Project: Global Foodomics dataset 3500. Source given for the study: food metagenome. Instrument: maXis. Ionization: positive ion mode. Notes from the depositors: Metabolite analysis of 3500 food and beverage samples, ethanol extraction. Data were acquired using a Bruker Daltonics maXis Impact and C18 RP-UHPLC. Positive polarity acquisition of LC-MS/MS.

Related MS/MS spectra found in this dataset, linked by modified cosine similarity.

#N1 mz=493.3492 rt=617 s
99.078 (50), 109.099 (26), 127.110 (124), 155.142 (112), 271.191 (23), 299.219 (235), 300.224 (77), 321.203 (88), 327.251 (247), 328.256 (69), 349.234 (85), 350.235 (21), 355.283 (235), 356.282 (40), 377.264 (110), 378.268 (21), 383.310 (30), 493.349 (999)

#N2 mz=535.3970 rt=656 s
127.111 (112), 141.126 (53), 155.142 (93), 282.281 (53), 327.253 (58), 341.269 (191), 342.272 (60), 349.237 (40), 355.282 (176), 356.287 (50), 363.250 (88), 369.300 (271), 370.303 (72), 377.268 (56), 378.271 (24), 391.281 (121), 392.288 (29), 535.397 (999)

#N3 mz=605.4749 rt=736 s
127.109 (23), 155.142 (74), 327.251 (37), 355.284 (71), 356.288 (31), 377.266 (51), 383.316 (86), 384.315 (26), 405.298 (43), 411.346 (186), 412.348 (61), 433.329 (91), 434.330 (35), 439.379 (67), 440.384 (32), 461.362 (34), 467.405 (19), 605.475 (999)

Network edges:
N2 - N1: 42.048 (+C3H6)
N3 - N1: 112.126 (+C8H16)

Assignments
N1: Ion C27H50NaO6+, likely [M+Na]+ of C27H50O6; structure open. Likely class: Glycerolipids.
N2: Ion C30H56NaO6+, likely [M+Na]+ of C30H56O6; structure open. Likely class: Glycerolipids.
N3: Best ion formula, uncertain: C35H66NaO6+.
